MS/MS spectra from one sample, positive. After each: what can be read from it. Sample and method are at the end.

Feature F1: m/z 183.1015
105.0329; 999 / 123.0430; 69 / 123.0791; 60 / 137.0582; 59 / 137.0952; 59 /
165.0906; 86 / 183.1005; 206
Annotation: Likely formula C10H14O3 ([M+H]+, ion C10H15O3+). Confidence 0.96. RT = 0.3 min.
Fragment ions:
- 105.0329 = C7H5O+ loss of C3H10O2
- 123.0430 = C7H7O2+ loss of C3H8O
- 123.0791 = C8H11O+ loss of C2H4O2
- 137.0952 = C9H13O+ loss of CH2O2
- 165.0906 = C10H13O2+ loss of H2O
- 183.1005 = precursor

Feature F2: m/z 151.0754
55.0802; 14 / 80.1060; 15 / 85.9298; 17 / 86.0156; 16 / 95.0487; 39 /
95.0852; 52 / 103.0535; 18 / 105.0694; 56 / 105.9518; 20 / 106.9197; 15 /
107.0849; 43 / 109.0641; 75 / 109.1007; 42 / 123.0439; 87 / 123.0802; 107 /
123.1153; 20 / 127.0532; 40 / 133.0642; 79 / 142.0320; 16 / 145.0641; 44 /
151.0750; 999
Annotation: Composition C9H11O2+; not identified further. Confidence 1.00. RT = 0.4 min.
Fragment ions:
- 95.0487 = C6H7O+ loss of C3H4O
- 95.0852 = C7H11+ loss of C2O2
- 103.0535 = C8H7+ loss of CH4O2
- 105.0694 = C8H9+ loss of CH2O2
- 107.0849 = C8H11+ loss of CO2
- 109.0641 = C7H9O+ loss of C2H2O
- 123.0439 = C7H7O2+ loss of C2H4
- 123.0802 = C8H11O+ loss of CO
- 133.0642 = C9H9O+ loss of H2O
- 151.0750 = precursor

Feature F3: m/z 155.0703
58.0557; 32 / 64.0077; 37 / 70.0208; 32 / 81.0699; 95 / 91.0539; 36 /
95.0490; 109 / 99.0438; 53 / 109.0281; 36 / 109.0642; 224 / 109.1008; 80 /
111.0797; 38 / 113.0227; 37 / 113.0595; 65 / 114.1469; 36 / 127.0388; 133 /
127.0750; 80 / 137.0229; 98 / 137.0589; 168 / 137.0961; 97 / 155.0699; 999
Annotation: Likely formula C8H10O3 ([M+H]+, ion C8H11O3+). Confidence 0.78. RT = 0.4 min.
Fragment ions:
- 81.0699 = C6H9+ loss of C2H2O3
- 91.0539 = C7H7+ loss of CH2O2 + H2O
- 95.0490 = C6H7O+ loss of C2H4O2
- 99.0438 = C5H7O2+ loss of C3H4O
- 109.0281 = C6H5O2+ loss of C2H6O
- 109.0642 = C7H9O+ loss of CH2O2
- 111.0797 = C7H11O+ loss of CO2
- 113.0227 = C5H5O3+ loss of C3H6
- 113.0595 = C6H9O2+ loss of C2H2O
- 127.0388 = C6H7O3+ loss of C2H4
- 127.0750 = C7H11O2+ loss of CO
- 137.0589 = C8H9O2+ loss of H2O
- 155.0699 = precursor

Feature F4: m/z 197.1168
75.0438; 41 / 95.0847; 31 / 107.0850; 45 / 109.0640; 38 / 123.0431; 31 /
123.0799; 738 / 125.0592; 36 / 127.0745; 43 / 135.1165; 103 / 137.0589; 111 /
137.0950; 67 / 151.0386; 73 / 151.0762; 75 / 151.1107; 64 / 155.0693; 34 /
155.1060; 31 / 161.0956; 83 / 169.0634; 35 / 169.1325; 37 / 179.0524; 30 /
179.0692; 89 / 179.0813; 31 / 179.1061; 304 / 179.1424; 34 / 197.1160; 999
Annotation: Likely formula C11H16O3 ([M+H]+, ion C11H17O3+). Confidence 0.73. RT = 0.8 min.
Candidates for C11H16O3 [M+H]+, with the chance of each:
- Loliolide, CC1(C)CC(O)CC2(C)OC(=O)C=C12 (22%)
- not listed (78%)
Fragment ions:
- 75.0438 = C3H7O2+
- 95.0847 = C7H11+
- 107.0850 = C8H11+ loss of C3H6O3
- 109.0640 = C7H9O+ loss of C4H8O2
- 123.0431 = C7H7O2+ loss of C4H10O
- 123.0799 = C8H11O+ loss of C3H6O2
- 125.0592 = C7H9O2+ loss of C4H8O
- 127.0745 = C7H11O2+ loss of C4H6O
- 135.1165 = C10H15+ loss of CH2O3
- 137.0589 = C8H9O2+ loss of C3H8O
- 137.0950 = C9H13O+ loss of C2H4O2
- 151.1107 = C10H15O+ loss of CH2O2
- 155.0693 = C8H11O3+ loss of C3H6
- 155.1060 = C9H15O2+ loss of C2H2O
- 161.0956 = C11H13O+ loss of 2 H2O
- 179.1061 = C11H15O2+ loss of H2O
- 197.1160 = precursor

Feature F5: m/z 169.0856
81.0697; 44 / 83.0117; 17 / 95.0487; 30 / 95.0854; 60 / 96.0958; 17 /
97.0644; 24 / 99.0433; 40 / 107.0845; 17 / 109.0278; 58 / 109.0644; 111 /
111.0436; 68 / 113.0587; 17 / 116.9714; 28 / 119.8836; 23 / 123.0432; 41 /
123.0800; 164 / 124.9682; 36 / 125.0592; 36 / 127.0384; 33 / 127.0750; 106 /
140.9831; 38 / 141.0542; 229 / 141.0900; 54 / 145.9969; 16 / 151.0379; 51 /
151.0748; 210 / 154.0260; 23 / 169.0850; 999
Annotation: Likely formula C9H12O3 ([M+H]+, ion C9H13O3+). Confidence 0.80. RT = 1.1 min.
Candidates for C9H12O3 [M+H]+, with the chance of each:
- 3-methyl-2-(3-oxobutyl)-2H-furan-5-one, CC(=O)CCC1OC(=O)C=C1C (13%)
- 3,5-dimethyl-5-(2-oxopropyl)furan-2-one, CC(=O)CC1(C)C=C(C)C(=O)O1 (4%)
- 8-oxaspiro[4.5]decane-7,9-dione, O=C1CC2(CCCC2)CC(=O)O1 (3%)
- not listed (80%)
Fragment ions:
- 81.0697 = C6H9+ loss of C3H4O3
- 83.0117 = C4H3O2+ loss of C5H10O
- 95.0487 = C6H7O+ loss of C3H6O2
- 95.0854 = C7H11+ loss of C2H2O3
- 97.0644 = C6H9O+ loss of C3H4O2
- 99.0433 = C5H7O2+ loss of C4H6O
- 107.0845 = C8H11+ loss of CH2O3
- 109.0278 = C6H5O2+ loss of C3H8O
- 109.0644 = C7H9O+ loss of C2H4O2
- 111.0436 = C6H7O2+ loss of C3H6O
- 113.0587 = C6H9O2+ loss of C3H4O
- 123.0432 = C7H7O2+ loss of C2H6O
- 123.0800 = C8H11O+ loss of CH2O2
- 125.0592 = C7H9O2+ loss of C2H4O
- 127.0384 = C6H7O3+ loss of C3H6
- 127.0750 = C7H11O2+ loss of C2H2O
- 141.0542 = C7H9O3+ loss of C2H4
- 141.0900 = C8H13O2+ loss of CO
- 151.0748 = C9H11O2+ loss of H2O
- 169.0850 = precursor

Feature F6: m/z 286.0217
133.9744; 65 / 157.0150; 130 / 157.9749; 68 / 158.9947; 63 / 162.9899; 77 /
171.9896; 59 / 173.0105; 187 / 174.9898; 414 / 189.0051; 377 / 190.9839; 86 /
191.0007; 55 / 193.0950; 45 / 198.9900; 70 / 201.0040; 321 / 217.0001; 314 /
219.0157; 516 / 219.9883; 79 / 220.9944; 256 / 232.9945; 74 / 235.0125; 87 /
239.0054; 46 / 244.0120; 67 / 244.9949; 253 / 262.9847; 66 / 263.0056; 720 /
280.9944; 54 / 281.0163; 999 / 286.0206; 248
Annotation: Not annotated. RT = 1.2 min

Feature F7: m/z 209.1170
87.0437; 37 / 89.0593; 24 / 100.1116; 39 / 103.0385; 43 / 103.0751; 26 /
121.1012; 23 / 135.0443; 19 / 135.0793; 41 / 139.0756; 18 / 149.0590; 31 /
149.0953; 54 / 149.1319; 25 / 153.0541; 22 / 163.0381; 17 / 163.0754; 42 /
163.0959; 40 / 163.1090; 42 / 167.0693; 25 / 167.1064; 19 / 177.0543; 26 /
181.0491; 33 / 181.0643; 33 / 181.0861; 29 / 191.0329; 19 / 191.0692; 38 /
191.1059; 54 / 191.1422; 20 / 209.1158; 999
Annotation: Composition C12H17O3+; not identified further. Confidence 0.95. RT = 1.6 min.
Candidates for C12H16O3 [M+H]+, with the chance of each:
- Oudenone, CCCC1CCC(=C2C(=O)CCC2=O)O1 (14%)
- not listed (86%)
Fragment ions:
- 87.0437 = C4H7O2+
- 103.0385 = C4H7O3+
- 103.0751 = C5H11O2+
- 121.1012 = C9H13+ loss of C3H4O3
- 135.0443 = C8H7O2+ loss of C4H10O
- 135.0793 = C9H11O+ loss of C3H6O2
- 139.0756 = C8H11O2+ loss of C4H6O
- 149.0590 = C9H9O2+ loss of C3H8O
- 149.0953 = C10H13O+ loss of C2H4O2
- 153.0541 = C8H9O3+ loss of C4H8
- 163.0754 = C10H11O2+ loss of C2H6O
- 167.0693 = C9H11O3+ loss of C3H6
- 167.1064 = C10H15O2+ loss of C2H2O
- 181.0861 = C10H13O3+ loss of C2H4
- 191.1059 = C12H15O2+ loss of H2O
- 209.1158 = precursor

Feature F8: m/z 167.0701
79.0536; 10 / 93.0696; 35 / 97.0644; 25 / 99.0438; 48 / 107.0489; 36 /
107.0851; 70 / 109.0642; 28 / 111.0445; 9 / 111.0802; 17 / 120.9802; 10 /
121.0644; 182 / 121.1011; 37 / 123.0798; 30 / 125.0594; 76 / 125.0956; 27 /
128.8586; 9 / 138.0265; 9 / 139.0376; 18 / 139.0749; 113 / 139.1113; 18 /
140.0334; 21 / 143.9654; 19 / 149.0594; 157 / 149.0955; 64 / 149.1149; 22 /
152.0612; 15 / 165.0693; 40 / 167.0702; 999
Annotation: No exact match. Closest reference: 3,4-dihydroxyphenylglycol, OCC(O)c1ccc(O)c(O)c1 ([M+H-H2O]+ 153.0546), shifted by +14.0157 (+CH2). Ion formula C9H11O3+. The scaffold is a hypothesis. RT = 1.7 min.
Fragment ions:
- 79.0536 = C6H7+ loss of C3H4O3
- 93.0696 = C7H9+ loss of C2H2O3
- 97.0644 = C6H9O+ loss of C3H2O2
- 107.0489 = C7H7O+ loss of C2H4O2
- 109.0642 = C7H9O+ loss of C2H2O2
- 111.0445 = C6H7O2+ loss of C3H4O
- 111.0802 = C7H11O+ loss of C2O2
- 121.0644 = C8H9O+ loss of CH2O2
- 125.0594 = C7H9O2+ loss of C2H2O
- 139.0376 = C7H7O3+ loss of C2H4
- 139.0749 = C8H11O2+ loss of CO
- 149.0594 = C9H9O2+ loss of H2O
- 167.0702 = precursor

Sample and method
Source given for the study: environmental samples
Acquired on: LTQ Orbitrap Elite
Study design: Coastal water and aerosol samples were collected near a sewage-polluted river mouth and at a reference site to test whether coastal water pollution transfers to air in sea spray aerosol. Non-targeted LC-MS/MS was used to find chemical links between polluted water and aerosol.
Sample metadata: material: sea spray aerosol on filter
Data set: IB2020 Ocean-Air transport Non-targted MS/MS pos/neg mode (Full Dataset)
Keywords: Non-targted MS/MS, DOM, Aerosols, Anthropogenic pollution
